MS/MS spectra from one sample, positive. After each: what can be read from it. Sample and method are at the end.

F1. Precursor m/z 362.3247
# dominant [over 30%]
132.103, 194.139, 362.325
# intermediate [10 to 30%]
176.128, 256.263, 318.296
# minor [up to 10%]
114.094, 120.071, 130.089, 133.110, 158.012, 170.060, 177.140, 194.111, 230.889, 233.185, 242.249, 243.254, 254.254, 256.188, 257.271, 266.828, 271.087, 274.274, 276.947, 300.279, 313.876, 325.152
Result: Assigned ions: 256.263 C16H34NO+, 194.139 C8H20NO4+, 176.128 C8H18NO3+, 132.103 C6H14NO2+. Likely formula C20H44NO4 ([M]+, ion C20H44NO4+). Class: Organooxygen compounds. Retention time: 4.8 min.
Structure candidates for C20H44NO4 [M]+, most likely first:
CCCCCCCCCCCC[N+](CCO)(CCO)CCOCCO (in silico): 0.22
other: 0.78

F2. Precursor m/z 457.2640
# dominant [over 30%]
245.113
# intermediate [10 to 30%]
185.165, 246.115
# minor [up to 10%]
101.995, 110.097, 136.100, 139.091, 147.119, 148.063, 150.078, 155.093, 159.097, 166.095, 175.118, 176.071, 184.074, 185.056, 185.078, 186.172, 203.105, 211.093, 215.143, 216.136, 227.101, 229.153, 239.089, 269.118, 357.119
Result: Fragments: 245.113 C10H17N2O5+, 215.143 C15H19O+, 185.165 C10H21N2O+. Likely formula C21H36N4O7 ([M+H]+, ion C21H37N4O7+). Retention time: 2.2 min.
Structure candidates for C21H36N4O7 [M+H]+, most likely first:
CCC(C)C(NC(=O)C(N)C(C)C)C(=O)N1CCCC1C(=O)NC(CCC(=O)O)C(=O)O (in silico): 0.06
CCC(C)C(N)C(=O)NC(C(=O)N1CCCC1C(=O)NC(CCC(=O)O)C(=O)O)C(C)C (in silico): 0.03
CC(C)CC(N)C(=O)NC(C(=O)N1CCCC1C(=O)NC(CCC(=O)O)C(=O)O)C(C)C (in silico): 0.03
CC(C)CC(NC(=O)C(N)C(C)C)C(=O)N1CCCC1C(=O)NC(CCC(=O)O)C(=O)O (in silico): 0.03
other: 0.85

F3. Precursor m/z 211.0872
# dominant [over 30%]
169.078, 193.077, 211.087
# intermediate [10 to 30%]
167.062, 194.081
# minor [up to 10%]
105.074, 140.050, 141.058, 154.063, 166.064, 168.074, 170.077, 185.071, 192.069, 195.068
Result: Neutral losses: H2O (water) to 193.077. Level 2: 1-acetyl beta carboline | C13H10N2O | [M+H]+ | CC(=O)c1nccc2c1[nH]c1ccccc12. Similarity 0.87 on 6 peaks. Retention time: 4.5 min.

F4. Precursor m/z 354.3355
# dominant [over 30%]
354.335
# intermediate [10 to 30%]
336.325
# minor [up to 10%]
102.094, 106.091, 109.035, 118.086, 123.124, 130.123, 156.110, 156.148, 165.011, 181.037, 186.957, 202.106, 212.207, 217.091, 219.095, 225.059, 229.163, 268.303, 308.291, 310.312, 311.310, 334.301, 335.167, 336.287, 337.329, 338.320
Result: Assigned ions: 336.325 C22H42NO+, 310.312 C20H40NO+. Ion formula C22H44NO2+; adduct and structure open. Retention time: 5.9 min.

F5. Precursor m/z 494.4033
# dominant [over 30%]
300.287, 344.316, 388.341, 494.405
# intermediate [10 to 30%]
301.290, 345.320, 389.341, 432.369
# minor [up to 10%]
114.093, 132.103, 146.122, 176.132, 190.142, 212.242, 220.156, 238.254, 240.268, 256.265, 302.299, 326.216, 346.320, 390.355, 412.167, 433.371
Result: Fragments: 432.369 C24H50NO5+, 388.341 C22H46NO4+, 344.316 C20H42NO3+, 256.265 C16H34NO+. Likely formula C26H55NO7 ([M+H]+, ion C26H56NO7+). Retention time: 5.1 min.
Structure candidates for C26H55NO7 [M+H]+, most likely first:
CCCCCCCCCCCCN(CCOCCOCCO)CCOCCOCCOCCO (in silico): 0.22
other: 0.78

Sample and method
Organism: Bacillus subtilis
Acquired on: maXis
Genotype: morphotype ML
Strain: EA-CB0015
Project: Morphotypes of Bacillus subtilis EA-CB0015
